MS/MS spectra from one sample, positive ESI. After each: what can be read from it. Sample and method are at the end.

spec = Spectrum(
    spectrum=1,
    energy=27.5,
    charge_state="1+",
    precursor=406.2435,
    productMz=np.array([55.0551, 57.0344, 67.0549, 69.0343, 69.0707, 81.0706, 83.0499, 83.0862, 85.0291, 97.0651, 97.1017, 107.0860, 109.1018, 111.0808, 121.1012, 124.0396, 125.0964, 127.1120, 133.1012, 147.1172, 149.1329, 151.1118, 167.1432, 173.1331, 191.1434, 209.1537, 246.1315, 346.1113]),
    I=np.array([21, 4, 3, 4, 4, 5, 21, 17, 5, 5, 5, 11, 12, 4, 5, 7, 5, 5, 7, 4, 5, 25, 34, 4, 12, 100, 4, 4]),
    assignment=["C4H7+", "C3H5O+", "", "C4H5O+", "", "C6H9+", "C5H7O+", "C6H11+", "C4H5O2+", "C6H9O+", "C7H13+", "C8H11+", "C8H13+", "", "C9H13+", "", "C8H13O+", "C8H15O+", "C10H13+", "", "C11H17+", "C10H15O+", "C11H19O+", "C13H17+", "C13H19O+", "C13H21O2+", "", ""]
)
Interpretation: Likely formula C19H32O8 ([M+NH4]+, ion C19H36NO8+). Confidence 0.97.

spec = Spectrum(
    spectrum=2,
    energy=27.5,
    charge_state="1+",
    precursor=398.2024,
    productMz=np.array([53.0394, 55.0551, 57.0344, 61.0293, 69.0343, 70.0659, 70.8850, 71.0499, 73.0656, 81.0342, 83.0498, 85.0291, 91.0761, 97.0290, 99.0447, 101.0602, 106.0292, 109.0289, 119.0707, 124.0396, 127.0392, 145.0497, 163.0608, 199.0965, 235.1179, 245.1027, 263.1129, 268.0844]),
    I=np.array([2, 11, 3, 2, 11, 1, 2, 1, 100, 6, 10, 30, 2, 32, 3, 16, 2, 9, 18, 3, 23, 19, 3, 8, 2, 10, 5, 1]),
    assignment=["", "C4H7+", "", "", "C4H5O+", "", "", "", "C4H9O+", "C5H5O+", "C5H7O+", "C4H5O2+", "", "C5H5O2+", "", "C5H9O2+", "", "C6H5O2+", "C5H11O3+", "", "C6H7O3+", "C6H9O4+", "", "C10H15O4+", "", "", "C11H19O7+", ""]
)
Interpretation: Likely formula C16H28O10 ([M+NH4]+, ion C16H32NO10+). Confidence 0.99.

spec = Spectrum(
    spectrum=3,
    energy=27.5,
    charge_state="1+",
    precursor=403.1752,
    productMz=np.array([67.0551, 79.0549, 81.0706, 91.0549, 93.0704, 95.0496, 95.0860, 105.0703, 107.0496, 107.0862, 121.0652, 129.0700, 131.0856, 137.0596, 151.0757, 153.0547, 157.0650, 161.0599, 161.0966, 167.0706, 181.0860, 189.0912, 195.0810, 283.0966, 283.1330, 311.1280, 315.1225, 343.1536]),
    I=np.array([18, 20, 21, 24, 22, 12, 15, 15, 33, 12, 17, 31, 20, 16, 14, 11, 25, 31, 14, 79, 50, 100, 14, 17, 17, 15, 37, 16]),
    assignment=["C5H7+", "C6H7+", "C6H9+", "C7H7+", "C7H9+", "C6H7O+", "C7H11+", "C8H9+", "C7H7O+", "C8H11+", "C8H9O+", "C10H9+", "C10H11+", "C8H9O2+", "C9H11O2+", "C8H9O3+", "C11H9O+", "C10H9O2+", "C11H13O+", "C9H11O3+", "C10H13O3+", "C12H13O2+", "C14H11O+", "C17H15O4+", "C18H19O3+", "C19H19O4+", "C18H19O5+", ""]
)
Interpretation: Likely formula C22H26O7 ([M+H]+, ion C22H27O7+). Confidence 0.91.

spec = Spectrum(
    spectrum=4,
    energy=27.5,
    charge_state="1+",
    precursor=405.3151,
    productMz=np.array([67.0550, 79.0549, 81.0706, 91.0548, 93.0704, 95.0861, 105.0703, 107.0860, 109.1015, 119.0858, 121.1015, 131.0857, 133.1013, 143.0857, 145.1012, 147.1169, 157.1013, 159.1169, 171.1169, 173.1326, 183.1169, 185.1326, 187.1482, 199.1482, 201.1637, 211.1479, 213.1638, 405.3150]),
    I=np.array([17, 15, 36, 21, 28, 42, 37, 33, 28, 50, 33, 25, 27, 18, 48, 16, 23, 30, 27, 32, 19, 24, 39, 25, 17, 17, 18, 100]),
    assignment=["C5H7+", "C6H7+", "C6H9+", "C7H7+", "C7H9+", "C7H11+", "C8H9+", "C8H11+", "C8H13+", "C9H11+", "C9H13+", "C10H11+", "C10H13+", "C11H11+", "C11H13+", "C11H15+", "C12H13+", "C12H15+", "C13H15+", "C13H17+", "C14H15+", "C14H17+", "C14H19+", "C15H19+", "C15H21+", "C16H19+", "C16H21+", "precursor"]
)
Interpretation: Composition C29H41O+; not identified further. Confidence 0.93.

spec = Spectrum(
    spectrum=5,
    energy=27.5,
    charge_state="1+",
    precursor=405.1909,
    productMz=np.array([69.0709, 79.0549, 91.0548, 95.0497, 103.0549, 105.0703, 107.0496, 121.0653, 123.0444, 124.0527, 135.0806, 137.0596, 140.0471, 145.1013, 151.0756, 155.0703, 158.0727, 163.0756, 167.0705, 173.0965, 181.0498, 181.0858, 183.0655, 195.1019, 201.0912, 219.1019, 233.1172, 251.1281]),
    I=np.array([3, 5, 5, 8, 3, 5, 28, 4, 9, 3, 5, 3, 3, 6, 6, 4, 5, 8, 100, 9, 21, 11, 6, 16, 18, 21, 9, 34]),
    assignment=["C5H9+", "", "", "C6H7O+", "", "C8H9+", "C7H7O+", "C8H9O+", "C7H7O2+", "", "C9H11O+", "C8H9O2+", "", "C11H13+", "", "C8H11O3+ (*c1cc(OC)c(O)c(OC)c1)", "", "C10H11O2+", "C9H11O3+", "C12H13O+", "C9H9O4+", "C10H13O3+", "C9H11O4+", "C11H15O3+", "C13H13O2+", "C13H15O3+", "C14H17O3+", "C14H19O4+ (*C1OC(c2cc(OC)c(O)c(OC)c2)C(C)C1C)"]
)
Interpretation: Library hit: Fragransin B2; C22H28O7; [M+H]+; O(C)c1cc(C2OC(c3cc(OC)c(O)c(OC)c3)C(C)C2C)cc(OC)c1O.

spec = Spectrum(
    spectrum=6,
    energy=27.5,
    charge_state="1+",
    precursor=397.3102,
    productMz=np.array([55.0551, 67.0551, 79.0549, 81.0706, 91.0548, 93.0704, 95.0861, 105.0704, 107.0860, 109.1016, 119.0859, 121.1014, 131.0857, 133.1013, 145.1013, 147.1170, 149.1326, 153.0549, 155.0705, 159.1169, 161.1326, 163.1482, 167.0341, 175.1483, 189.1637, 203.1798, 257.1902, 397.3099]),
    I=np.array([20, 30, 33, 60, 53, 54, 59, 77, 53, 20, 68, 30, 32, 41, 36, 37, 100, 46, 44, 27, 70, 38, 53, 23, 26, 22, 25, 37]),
    assignment=["C4H7+", "C5H7+", "C6H7+", "C6H9+", "C7H7+", "C7H9+", "C7H11+", "C8H9+", "C8H11+", "C8H13+", "C9H11+", "C9H13+", "C10H11+", "C10H13+", "C11H13+", "C11H15+", "C11H17+", "", "", "C12H15+", "C12H17+", "C12H19+", "", "C13H19+", "C14H21+", "C15H23+", "C18H25O+", "precursor"]
)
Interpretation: Composition C27H41O2+; not identified further. Likely class: Steroids and steroid derivatives. Confidence 1.00.

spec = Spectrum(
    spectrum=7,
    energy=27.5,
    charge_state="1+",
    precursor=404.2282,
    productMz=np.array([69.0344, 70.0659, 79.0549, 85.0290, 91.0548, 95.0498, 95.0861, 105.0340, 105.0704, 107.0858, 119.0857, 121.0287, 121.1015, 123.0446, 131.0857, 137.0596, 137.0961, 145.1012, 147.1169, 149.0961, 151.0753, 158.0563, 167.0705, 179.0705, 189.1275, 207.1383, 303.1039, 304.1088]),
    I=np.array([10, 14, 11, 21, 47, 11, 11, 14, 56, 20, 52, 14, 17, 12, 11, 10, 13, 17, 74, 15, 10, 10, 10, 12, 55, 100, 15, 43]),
    assignment=["C4H5O+", "", "C6H7+", "C4H5O2+", "C7H7+", "C6H7O+", "C7H11+", "C7H5O+", "C8H9+", "C8H11+", "C9H11+", "C7H5O2+", "C9H13+", "C7H7O2+", "C10H11+", "C8H9O2+", "C9H13O+", "C11H13+", "C11H15+", "C10H13O+", "C9H11O2+", "", "C9H11O3+", "C10H11O3+", "C13H17O+", "C13H19O2+", "", ""]
)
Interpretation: Likely formula C19H30O8 ([M+NH4]+, ion C19H34NO8+). Confidence 0.97.

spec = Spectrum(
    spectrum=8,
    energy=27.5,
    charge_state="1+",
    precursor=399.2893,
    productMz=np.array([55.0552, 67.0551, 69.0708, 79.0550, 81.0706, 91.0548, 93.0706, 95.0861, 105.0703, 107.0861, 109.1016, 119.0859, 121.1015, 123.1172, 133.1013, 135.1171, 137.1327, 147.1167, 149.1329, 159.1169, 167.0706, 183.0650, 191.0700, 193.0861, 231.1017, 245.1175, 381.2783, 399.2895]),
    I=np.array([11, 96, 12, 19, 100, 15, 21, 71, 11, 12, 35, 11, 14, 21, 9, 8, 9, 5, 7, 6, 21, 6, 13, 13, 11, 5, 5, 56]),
    assignment=["C4H7+", "C5H7+", "C5H9+", "C6H7+", "C6H9+", "C7H7+", "C7H9+", "C7H11+", "C8H9+", "C8H11+", "C8H13+", "C9H11+", "C9H13+", "C9H15+", "C10H13+", "C10H15+", "C10H17+", "C11H15+", "C11H17+", "C12H15+", "C9H11O3+", "", "C11H11O3+", "C11H13O3+", "C14H15O3+", "C15H17O3+", "", "precursor"]
)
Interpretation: Composition C26H39O3+; not identified further. Confidence 0.99.

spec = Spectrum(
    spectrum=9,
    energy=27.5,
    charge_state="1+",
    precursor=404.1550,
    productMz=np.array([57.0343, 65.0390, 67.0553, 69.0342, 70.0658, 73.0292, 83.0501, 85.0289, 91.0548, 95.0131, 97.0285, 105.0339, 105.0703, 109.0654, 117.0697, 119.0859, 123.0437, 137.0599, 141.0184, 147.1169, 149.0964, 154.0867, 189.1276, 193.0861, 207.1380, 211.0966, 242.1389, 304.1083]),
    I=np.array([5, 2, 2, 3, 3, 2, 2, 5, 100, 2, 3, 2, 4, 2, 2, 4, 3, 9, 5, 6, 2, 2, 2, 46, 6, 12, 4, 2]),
    assignment=["C3H5O+", "", "", "", "", "", "", "C4H5O2+", "C7H7+", "", "", "", "C8H9+", "", "", "", "", "C8H9O2+", "C6H5O4+", "C11H15+", "", "", "", "C11H13O3+", "C13H19O2+", "C11H15O4+", "C12H20NO4+", ""]
)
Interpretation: Likely formula C17H22O10 ([M+NH4]+, ion C17H26NO10+). Likely class: Organooxygen compounds. Confidence 0.96.

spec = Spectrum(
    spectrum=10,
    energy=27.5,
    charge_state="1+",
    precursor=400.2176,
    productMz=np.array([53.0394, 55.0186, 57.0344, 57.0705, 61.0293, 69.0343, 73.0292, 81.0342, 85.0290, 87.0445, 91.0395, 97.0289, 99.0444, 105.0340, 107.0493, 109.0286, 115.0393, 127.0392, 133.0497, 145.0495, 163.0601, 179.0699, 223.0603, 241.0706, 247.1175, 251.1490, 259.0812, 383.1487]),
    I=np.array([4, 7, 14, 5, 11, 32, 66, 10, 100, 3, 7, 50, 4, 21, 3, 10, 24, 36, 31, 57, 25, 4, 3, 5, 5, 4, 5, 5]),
    assignment=["", "C3H3O+", "C3H5O+", "C4H9+", "C2H5O2+", "C4H5O+", "C3H5O2+", "C5H5O+", "C4H5O2+", "", "C3H7O3+", "C5H5O2+", "", "C7H5O+", "", "C6H5O2+", "C5H7O3+", "C6H7O3+", "C5H9O4+", "C6H9O4+", "C6H11O5+", "C10H11O3+", "", "", "", "C11H23O6+", "", ""]
)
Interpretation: Likely formula C16H30O10 ([M+NH4]+, ion C16H34NO10+). Confidence 0.99.
Ranked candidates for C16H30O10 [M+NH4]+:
CC(C)CCOC1OC(COC2OCC(O)C(O)C2O)C(O)C(O)C1O, p=0.10
CCCCCOC1OC(COC2OCC(O)C(O)C2O)C(O)C(O)C1O (in silico), p=0.08
other, p=0.82

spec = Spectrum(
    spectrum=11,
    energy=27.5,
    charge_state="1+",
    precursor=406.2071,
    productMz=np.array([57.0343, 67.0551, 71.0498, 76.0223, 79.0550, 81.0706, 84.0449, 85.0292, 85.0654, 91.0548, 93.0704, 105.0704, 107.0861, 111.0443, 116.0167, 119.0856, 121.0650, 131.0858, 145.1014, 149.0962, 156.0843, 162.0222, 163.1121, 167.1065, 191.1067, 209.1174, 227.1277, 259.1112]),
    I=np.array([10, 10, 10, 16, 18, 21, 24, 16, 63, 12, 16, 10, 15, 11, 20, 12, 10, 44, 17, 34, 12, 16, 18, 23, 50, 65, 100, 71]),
    assignment=["C3H5O+", "C5H7+", "C4H7O+", "", "C6H7+", "C6H9+", "", "C4H5O2+", "C5H9O+", "C7H7+", "C7H9+", "C8H9+", "C8H11+", "C6H7O2+", "", "C9H11+", "C8H9O+", "C10H11+", "C11H13+", "C10H13O+", "", "", "C11H15O+", "C10H15O2+", "C12H15O2+", "C12H17O3+", "C12H19O4+", ""]
)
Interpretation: Composition C18H32NO9+; not identified further. Confidence 1.00.

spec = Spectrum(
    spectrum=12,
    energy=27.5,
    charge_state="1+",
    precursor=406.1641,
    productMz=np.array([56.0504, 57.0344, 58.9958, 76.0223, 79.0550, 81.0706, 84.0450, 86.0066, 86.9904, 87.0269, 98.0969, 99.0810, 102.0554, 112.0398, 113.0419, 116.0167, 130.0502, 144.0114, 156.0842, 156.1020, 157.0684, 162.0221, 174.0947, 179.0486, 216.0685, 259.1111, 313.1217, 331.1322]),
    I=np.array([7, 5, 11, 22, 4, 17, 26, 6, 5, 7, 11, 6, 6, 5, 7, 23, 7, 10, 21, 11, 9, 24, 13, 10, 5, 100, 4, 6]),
    assignment=["C3H6N+", "C3H5O+", "C2H3S+", "C2H6NS+", "C6H7+", "C6H9+", "C4H6NO+", "C3H4NS+", "C3H3OS+", "C4H7S+", "C6H12N+", "C6H11O+", "C4H8NO2+", "C5H6NO2+", "C6H9S+", "C4H6NOS+", "C5H8NO3+", "C5H6NO2S+", "C8H14NS+", "C8H14NO2+", "C8H13OS+", "C5H8NO3S+", "C8H16NOS+", "", "", "C11H19N2O3S+", "C14H21N2O4S+", "C14H23N2O5S+"]
)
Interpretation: Likely formula C16H27N3O7S ([M+H]+, ion C16H28N3O7S+). Likely class: Carboxylic acids and derivatives. Confidence 0.93.
Ranked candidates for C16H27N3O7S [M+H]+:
CCCC(CC=O)SCC(NC(=O)CCC(N)C(=O)O)C(=O)NCC(=O)O, p=0.30
other, p=0.70

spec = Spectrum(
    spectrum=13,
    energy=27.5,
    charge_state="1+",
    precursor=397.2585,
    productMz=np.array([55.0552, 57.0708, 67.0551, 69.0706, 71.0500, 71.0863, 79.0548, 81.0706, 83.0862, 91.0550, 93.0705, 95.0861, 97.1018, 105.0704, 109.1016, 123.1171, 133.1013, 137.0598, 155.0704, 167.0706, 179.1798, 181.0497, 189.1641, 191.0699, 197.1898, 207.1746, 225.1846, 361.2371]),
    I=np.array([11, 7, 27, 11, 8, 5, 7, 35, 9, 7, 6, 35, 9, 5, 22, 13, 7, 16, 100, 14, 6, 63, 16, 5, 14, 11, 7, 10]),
    assignment=["C4H7+", "C4H9+", "C5H7+", "C5H9+", "C4H7O+", "C5H11+", "C6H7+", "C6H9+", "C6H11+", "C7H7+", "C7H9+", "C7H11+", "C7H13+", "C8H9+", "C8H13+", "C9H15+", "C10H13+", "C8H9O2+", "C8H11O3+", "C9H11O3+", "C13H23+", "C9H9O4+", "C14H21+", "C11H11O3+", "C13H25O+", "C14H23O+", "C14H25O2+", "C22H33O4+"]
)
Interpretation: Likely formula C22H36O6 ([M+H]+, ion C22H37O6+). Confidence 0.93.

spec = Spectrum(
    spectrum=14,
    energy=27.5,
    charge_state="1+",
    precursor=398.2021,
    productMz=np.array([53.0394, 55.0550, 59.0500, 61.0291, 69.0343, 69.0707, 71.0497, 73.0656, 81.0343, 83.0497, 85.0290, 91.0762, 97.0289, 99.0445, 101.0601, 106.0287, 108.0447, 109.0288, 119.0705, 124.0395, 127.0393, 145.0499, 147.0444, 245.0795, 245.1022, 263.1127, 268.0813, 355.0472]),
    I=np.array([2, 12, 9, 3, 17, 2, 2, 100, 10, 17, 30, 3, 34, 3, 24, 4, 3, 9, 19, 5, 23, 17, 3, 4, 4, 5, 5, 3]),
    assignment=["", "C4H7+", "C3H7O+", "", "C4H5O+", "", "", "C4H9O+", "C5H5O+", "C5H7O+", "C4H5O2+", "", "C5H5O2+", "", "C5H9O2+", "", "", "C6H5O2+", "C5H11O3+", "", "C6H7O3+", "C6H9O4+", "", "", "", "C11H19O7+", "", ""]
)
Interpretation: Likely formula C16H28O10 ([M+NH4]+, ion C16H32NO10+). Confidence 0.99.

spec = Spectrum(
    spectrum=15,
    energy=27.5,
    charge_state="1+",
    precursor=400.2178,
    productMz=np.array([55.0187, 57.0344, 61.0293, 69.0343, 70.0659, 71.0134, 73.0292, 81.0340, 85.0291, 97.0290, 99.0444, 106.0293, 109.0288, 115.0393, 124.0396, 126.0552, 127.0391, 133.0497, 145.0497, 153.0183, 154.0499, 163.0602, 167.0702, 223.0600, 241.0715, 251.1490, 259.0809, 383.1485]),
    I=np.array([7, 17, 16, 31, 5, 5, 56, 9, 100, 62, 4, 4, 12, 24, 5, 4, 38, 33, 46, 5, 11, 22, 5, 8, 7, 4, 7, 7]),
    assignment=["C3H3O+", "C3H5O+", "C2H5O2+", "C4H5O+", "", "C3H3O2+", "C3H5O2+", "C5H5O+", "C4H5O2+", "C5H5O2+", "", "", "C6H5O2+", "C5H7O3+", "", "", "C6H7O3+", "C5H9O4+", "C6H9O4+", "C7H5O4+", "C7H8NO3+", "C6H11O5+", "C9H11O3+", "", "", "C11H23O6+", "", ""]
)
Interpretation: Likely formula C16H30O10 ([M+NH4]+, ion C16H34NO10+). Confidence 0.98.
Ranked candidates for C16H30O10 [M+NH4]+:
CC(C)CCOC1OC(COC2OCC(O)C(O)C2O)C(O)C(O)C1O, p=0.10
CCCCCOC1OC(COC2OCC(O)C(O)C2O)C(O)C(O)C1O (in silico), p=0.08
other, p=0.82

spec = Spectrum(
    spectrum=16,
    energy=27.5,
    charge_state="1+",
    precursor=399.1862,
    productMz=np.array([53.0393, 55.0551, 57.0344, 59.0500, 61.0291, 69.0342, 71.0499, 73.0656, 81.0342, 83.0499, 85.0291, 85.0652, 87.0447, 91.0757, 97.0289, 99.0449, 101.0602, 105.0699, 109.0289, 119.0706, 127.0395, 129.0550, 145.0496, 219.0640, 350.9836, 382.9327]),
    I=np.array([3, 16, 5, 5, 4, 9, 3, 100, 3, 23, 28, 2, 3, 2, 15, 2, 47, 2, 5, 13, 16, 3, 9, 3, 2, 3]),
    assignment=["", "C4H7+", "C3H5O+", "C3H7O+", "", "C4H5O+", "", "C4H9O+", "", "C5H7O+", "C4H5O2+", "", "", "", "C5H5O2+", "", "C5H9O2+", "", "C6H5O2+", "C5H11O3+", "C6H7O3+", "", "C6H9O4+", "", "", ""]
)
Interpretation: Likely formula C16H30O11 ([M+H]+, ion C16H31O11+). Confidence 0.91.

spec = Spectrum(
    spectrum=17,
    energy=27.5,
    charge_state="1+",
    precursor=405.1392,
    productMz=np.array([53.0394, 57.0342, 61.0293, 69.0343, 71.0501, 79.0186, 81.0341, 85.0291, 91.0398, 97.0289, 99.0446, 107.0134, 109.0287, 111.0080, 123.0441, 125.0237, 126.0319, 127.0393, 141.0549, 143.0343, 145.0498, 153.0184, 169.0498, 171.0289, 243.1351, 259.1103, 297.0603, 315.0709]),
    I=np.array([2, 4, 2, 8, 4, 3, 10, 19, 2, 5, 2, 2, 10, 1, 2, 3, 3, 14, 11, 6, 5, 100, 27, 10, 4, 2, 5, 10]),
    assignment=["", "", "", "C4H5O+", "", "", "C5H5O+", "C4H5O2+", "", "C5H5O2+", "", "", "C6H5O2+", "", "", "", "", "C6H7O3+", "C7H9O3+", "C6H7O4+", "C6H9O4+", "C7H5O4+", "C8H9O4+", "C7H7O5+", "", "", "", "C13H15O9+"]
)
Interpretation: Likely formula C17H24O11 ([M+H]+, ion C17H25O11+). Likely class: Benzene and substituted derivatives. Confidence 0.97.
Ranked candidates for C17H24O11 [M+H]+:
CC(O)C(C)OC1OC(COC(=O)c2cc(O)c(O)c(O)c2)C(O)C(O)C1O (in silico), p=0.11
other, p=0.89

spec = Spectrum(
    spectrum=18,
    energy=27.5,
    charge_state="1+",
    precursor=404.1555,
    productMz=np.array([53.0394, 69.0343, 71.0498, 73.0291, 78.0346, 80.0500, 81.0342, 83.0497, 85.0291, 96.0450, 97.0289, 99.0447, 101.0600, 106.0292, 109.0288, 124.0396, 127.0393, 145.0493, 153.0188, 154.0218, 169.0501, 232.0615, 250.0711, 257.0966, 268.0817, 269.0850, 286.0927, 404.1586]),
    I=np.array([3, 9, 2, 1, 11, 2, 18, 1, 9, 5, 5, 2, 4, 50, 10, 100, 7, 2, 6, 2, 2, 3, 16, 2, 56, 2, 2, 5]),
    assignment=["", "C4H5O+", "", "", "C5H4N+", "", "C5H5O+", "", "C4H5O2+", "C5H6NO+", "C5H5O2+", "", "C5H9O2+", "C6H4NO+", "C6H5O2+", "C6H6NO2+", "C6H7O3+", "", "C7H5O4+", "", "", "", "", "", "C12H14NO6+", "", "", "precursor"]
)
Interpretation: Likely formula C17H25NO10 ([M+H]+, ion C17H26NO10+). Confidence 0.96.

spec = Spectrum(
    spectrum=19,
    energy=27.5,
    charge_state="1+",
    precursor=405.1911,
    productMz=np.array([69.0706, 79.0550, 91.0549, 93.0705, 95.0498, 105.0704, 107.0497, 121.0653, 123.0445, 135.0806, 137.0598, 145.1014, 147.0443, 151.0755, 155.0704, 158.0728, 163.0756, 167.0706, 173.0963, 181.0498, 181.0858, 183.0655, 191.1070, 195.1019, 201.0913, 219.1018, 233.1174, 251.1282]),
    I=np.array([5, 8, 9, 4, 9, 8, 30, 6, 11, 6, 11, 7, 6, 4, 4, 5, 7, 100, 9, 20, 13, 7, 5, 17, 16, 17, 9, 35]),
    assignment=["C5H9+", "", "", "", "C6H7O+", "C8H9+", "C7H7O+", "C8H9O+", "C7H7O2+", "C9H11O+", "C8H9O2+", "C11H13+", "", "", "C8H11O3+ (*c1cc(OC)c(O)c(OC)c1)", "", "C10H11O2+", "C9H11O3+", "C12H13O+", "C9H9O4+", "C10H13O3+", "C9H11O4+", "C12H15O2+", "C11H15O3+", "C13H13O2+", "C13H15O3+", "C14H17O3+", "C14H19O4+ (*C1OC(c2cc(OC)c(O)c(OC)c2)C(C)C1C)"]
)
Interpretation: [M+H]+, C22H28O7, COc1cc(C2OC(c3cc(OC)c(O)c(OC)c3)C(C)C2C)cc(OC)c1O, Fragransin B2 [level 2] No standard was run, so an isomer is possible. Belongs to Lignans, neolignans and related compounds / Furanoid lignans.

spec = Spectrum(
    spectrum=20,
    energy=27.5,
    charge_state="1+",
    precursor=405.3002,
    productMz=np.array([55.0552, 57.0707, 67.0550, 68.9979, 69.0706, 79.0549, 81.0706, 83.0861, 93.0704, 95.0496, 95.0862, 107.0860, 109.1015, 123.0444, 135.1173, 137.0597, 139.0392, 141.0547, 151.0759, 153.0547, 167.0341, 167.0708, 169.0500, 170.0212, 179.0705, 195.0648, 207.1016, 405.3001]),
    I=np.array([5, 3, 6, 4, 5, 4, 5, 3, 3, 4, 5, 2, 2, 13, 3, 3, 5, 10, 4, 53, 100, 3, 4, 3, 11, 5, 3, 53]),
    assignment=["C4H7+", "", "C5H7+", "C3HO2+", "C5H9+", "", "C6H9+", "", "", "", "C7H11+", "", "", "C7H7O2+", "", "", "C7H7O3+", "C7H9O3+", "C9H11O2+", "C8H9O3+", "C8H7O4+", "", "C8H9O4+", "", "C10H11O3+", "C10H11O4+", "", "precursor"]
)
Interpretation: Composition C25H41O4+; not identified further. Confidence 1.00.

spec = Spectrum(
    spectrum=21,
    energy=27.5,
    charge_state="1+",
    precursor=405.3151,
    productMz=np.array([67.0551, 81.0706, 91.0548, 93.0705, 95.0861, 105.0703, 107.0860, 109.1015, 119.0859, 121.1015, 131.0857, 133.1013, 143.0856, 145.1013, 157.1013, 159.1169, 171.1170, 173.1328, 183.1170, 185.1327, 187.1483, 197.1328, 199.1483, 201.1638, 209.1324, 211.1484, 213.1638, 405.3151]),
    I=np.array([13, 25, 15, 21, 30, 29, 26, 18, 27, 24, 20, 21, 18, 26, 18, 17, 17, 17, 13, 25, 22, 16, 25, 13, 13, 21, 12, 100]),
    assignment=["C5H7+", "C6H9+", "C7H7+", "C7H9+", "C7H11+", "C8H9+", "C8H11+", "C8H13+", "C9H11+", "C9H13+", "C10H11+", "C10H13+", "C11H11+", "C11H13+", "C12H13+", "C12H15+", "C13H15+", "C13H17+", "C14H15+", "C14H17+", "C14H19+", "C15H17+", "C15H19+", "C15H21+", "C16H17+", "C16H19+", "C16H21+", "precursor"]
)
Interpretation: Composition C29H41O+; not identified further. Confidence 0.93.

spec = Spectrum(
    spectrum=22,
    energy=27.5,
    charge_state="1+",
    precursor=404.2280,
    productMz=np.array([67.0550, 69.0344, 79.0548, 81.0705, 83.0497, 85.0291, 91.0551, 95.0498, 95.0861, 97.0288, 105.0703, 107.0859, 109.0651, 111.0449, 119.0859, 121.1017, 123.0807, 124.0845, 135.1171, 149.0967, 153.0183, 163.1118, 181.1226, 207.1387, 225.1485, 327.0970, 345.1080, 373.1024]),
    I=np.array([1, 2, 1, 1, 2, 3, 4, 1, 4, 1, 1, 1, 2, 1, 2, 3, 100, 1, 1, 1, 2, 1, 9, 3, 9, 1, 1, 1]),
    assignment=["", "", "", "", "", "", "", "", "", "", "", "", "", "", "", "", "C8H11O+", "", "", "", "", "", "C11H17O2+", "", "C13H21O3+", "", "", ""]
)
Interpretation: Likely formula C19H30O8 ([M+NH4]+, ion C19H34NO8+). Confidence 0.96.
Ranked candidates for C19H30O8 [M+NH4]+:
CC1=CC(=O)CC(C)(C)C1C1OC1C(C)OC1OC(CO)C(O)C(O)C1O (in silico), p=0.07
CC(=O)CCC1=C(C)C(=O)C(OC2OC(CO)C(O)C(O)C2O)CC1(C)C, p=0.06
other, p=0.87

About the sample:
Study organism: Syzygium hancei
Mass spectrometer: Q Exactive
Dataset: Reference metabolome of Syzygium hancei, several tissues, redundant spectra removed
